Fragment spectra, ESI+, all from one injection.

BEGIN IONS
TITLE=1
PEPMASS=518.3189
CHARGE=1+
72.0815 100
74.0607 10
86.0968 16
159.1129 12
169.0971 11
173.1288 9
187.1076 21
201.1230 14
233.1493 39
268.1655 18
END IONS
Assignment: Ion C23H44N5O8+, likely [M+H]+ of C23H43N5O8; structure open. Class: Carboxylic acids and derivatives. Confidence 0.97. tR 2.9 min.

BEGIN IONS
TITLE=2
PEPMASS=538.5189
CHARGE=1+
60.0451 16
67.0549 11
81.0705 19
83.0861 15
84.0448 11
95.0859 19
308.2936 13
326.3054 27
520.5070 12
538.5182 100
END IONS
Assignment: The ion is C34H68NO3+. Confidence 1.00. tR 7.9 min.

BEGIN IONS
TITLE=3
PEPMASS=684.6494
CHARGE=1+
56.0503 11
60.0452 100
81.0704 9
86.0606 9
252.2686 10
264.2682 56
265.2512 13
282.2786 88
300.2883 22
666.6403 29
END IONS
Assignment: Ion C42H86NO5+, likely [M+H]+ of C42H85NO5; structure open. Class: Sphingolipids. Confidence 0.97. tR 9.4 min.

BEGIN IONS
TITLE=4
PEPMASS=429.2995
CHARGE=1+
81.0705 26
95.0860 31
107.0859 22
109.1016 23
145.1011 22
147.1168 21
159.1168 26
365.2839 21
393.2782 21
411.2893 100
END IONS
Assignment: Level 3: related to the [M+H-2H2O]+ ion of 3-alpha-7-beta-12-keto, CC(CCC(=O)O)C1CCC2C3C(O)CC4CC(O)CCC4(C)C3CC(=O)C12C, with +C3H6O (+58.0419 Da). That gives C27H41O4+. The scaffold is a hypothesis. tR 4.1 min.

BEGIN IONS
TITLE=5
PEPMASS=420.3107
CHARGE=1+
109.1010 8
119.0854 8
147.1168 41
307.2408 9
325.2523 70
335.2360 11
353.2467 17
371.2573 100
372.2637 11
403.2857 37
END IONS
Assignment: The ion is C25H42NO4+. Class: Steroids and steroid derivatives. Confidence 1.00. tR 6.5 min.

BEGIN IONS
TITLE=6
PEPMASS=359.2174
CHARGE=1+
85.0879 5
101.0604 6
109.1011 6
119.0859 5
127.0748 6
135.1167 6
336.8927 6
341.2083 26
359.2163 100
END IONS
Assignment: Ion formula probably C17H31N2O6+. Confidence 0.72. tR 5.6 min.
Chance of each structure for C17H30N2O6 [M+H]+: Bengamide E, COC(C(=O)NC1CCCCNC1=O)C(O)C(O)C(O)C=CC(C)C, p=0.22 | CCC12CN3CC(CC)(CN(C1)C3C(O)C(O)C(O)C(O)CO)C2=O, p=0.10 | COC(C(=O)N1CCCCC(N)C1=O)C(O)C(O)C(O)C=CC(C)C, p=0.04 | not listed, p=0.64

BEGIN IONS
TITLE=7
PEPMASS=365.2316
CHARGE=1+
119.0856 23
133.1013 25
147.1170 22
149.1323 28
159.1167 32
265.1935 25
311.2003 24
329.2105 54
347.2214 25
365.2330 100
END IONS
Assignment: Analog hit: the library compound | CC1CCC2(CO)C(C(=O)O)=CCCC2C1(C)CCC(CO)CCO | [M+H-H2O]+ | delta +27.9949 | +CO. That gives C21H33O5+. The formula is firmer than the structure. tR 4.0 min.

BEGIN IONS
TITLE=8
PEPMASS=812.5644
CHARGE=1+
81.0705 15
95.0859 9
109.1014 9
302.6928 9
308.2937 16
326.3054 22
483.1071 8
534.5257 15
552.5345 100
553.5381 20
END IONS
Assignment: Ion C41H83NO12P+, likely [M+H]+ of C41H82NO12P; structure open. Class: Sphingolipids. Confidence 0.93. tR 11.9 min.

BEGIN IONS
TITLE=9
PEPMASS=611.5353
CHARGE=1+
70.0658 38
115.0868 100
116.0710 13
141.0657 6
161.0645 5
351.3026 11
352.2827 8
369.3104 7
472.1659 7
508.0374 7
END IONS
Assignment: Ion C36H71N2O5+, likely [M+H]+ of C36H70N2O5; structure open. Class: Carboxylic acids and derivatives. Confidence 0.97. tR 11.9 min.
Chance of each structure for C36H70N2O5 [M+H]+: CCCCCCCCCCCCCC(CC(=O)NC(CCCN)C(=O)O)OC(=O)CCCCCCCCCCCC(C)C (in silico), p=0.08 | CC(C)CCCCCCCCCCCC(=O)OC(CCCCCCCCCCC(C)C)CC(=O)NC(CCCN)C(=O)O (in silico), p=0.03 | not listed, p=0.89

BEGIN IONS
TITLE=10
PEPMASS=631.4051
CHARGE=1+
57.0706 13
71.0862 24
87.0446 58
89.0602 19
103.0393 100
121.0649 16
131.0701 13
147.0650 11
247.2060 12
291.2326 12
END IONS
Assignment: Ion C33H59O11+, likely [M+H]+ of C33H58O11; structure open. Confidence 0.98. tR 6.9 min.
Chance of each structure for C33H58O11 [M+H]+: CCCCCCCCCc1ccc(OCCOCCOCCOCCOCCOCCOCCOCCOCC(=O)O)cc1 (in silico), p=0.20 | not listed, p=0.80

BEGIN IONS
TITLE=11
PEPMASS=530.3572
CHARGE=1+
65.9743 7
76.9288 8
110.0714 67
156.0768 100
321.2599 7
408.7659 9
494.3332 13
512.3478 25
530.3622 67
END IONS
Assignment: His-CDCA, C30H47N3O5, [M+H]+, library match (level 2). SMILES CC(CCC(=O)NC(Cc1c[nH]cn1)C(=O)O)C1CCC2C3C(O)CC4CC(O)CCC4(C)C3CCC12C The spectrum does not separate it from His-HDCA (CC(CCC(=O)NC(Cc1c[nH]cn1)C(=O)O)C1CCC2C3CC(O)C4CC(O)CCC4(C)C3CCC12C). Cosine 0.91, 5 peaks. tR 4.5 min.

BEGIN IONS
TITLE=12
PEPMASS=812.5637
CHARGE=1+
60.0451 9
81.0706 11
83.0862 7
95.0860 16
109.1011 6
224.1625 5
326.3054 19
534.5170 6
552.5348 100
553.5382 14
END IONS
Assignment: Ion C41H83NO12P+, likely [M+H]+ of C41H82NO12P; structure open. Class: Sphingolipids. Confidence 0.94. tR 9.0 min.

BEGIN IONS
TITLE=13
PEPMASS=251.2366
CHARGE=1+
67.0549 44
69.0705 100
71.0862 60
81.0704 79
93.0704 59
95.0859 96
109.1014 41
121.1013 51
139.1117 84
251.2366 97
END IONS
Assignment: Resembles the [M+H-H2O]+ spectrum of FA 18:1 (m/z 265.2526); the precursor differs by -CH2. That gives C17H31O+. The scaffold is a hypothesis. tR 6.7 min.

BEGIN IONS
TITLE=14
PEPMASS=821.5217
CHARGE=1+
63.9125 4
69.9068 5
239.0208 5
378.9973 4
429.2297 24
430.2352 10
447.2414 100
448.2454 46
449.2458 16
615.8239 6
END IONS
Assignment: No annotation. tR 5.3 min.

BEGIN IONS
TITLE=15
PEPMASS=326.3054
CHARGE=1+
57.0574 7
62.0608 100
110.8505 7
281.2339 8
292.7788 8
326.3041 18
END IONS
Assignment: NAE 18:1, C20H39NO2, [M+H]+; N-acylethanolamine by its class-specific fragments. Double-bond position and branching are not determined. tR 7.4 min.

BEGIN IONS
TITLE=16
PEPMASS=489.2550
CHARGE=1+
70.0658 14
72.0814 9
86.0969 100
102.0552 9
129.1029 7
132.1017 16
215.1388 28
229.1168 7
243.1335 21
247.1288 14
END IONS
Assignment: The ion is C21H37N4O9+. Class: Polypeptides. Confidence 1.00. tR 2.5 min.

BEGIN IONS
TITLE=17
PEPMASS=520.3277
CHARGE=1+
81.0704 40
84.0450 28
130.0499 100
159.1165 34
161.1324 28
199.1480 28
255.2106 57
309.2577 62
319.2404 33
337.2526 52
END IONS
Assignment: Ion C29H46NO7+, likely [M+H]+ of C29H45NO7; structure open. Class: Steroids and steroid derivatives. Confidence 0.89. tR 4.5 min.
Chance of each structure for C29H45NO7 [M+H]+: CC(=CCC(=O)NC(CCC(=O)O)C(=O)O)C1CCC2C3C(O)CC4CC(O)CCC4(C)C3CCC12C (in silico), p=0.09 | CC(CCC(=O)NC(CCC(=O)O)C(=O)O)C1CCC2C3CCC4CC(O)CCC4(C)C3CC(=O)C12C (in silico), p=0.05 | not listed, p=0.86

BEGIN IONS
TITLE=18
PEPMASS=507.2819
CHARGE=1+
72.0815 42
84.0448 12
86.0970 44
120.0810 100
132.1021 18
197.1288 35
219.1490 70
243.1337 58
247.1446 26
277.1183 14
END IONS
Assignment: Ion C25H39N4O7+, likely [M+H]+ of C25H38N4O7; structure open. Confidence 0.96. tR 3.1 min.

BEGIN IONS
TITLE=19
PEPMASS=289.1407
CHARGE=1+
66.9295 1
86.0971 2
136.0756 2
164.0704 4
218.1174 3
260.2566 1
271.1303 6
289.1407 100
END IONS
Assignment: Formula C13H16N6O2 ([M+H]+), rings plus double bonds: 9. No structure assigned. tR 3.0 min.

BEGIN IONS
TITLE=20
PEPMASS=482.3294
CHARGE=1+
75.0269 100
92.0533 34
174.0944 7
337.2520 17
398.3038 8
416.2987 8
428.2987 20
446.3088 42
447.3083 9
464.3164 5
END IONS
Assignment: Ion C27H48NO4S+, likely [M+H]+ of C27H47NO4S; structure open. Class: Steroids and steroid derivatives. Confidence 0.89. tR 5.0 min.
Chance of each structure for C27H47NO4S [M+H]+: CSCCNC(=O)CCC(C)C1CCC2C3C(O)C(O)C4CC(O)CCC4(C)C3CCC12C, p=0.45 | CSCCNC(=O)CCC(C)C1CCC2C3C(O)CC4CC(O)CCC4(C)C3CC(O)C12C, p=0.21 | not listed, p=0.34

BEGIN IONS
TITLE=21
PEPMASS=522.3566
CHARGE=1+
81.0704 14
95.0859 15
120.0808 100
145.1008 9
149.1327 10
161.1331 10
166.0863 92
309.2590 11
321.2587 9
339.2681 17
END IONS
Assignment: The ion is C33H48NO4+. Class: Steroids and steroid derivatives. Confidence 1.00. tR 5.4 min.

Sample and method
Sample origin: Rattus norvegicus
MS platform: Q Exactive
Material: feces
Treatment: control diet
Strain: Sprague Dawley
Latitude and longitude as deposited: 42.06 N, 87.67 W
Sleep: sleep deprivation
Extract: methanol-water methanol-water (1:1)
Time: time point 3
Method: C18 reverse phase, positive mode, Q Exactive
Data set: ONR Primary - Stool and Plasma
Keywords: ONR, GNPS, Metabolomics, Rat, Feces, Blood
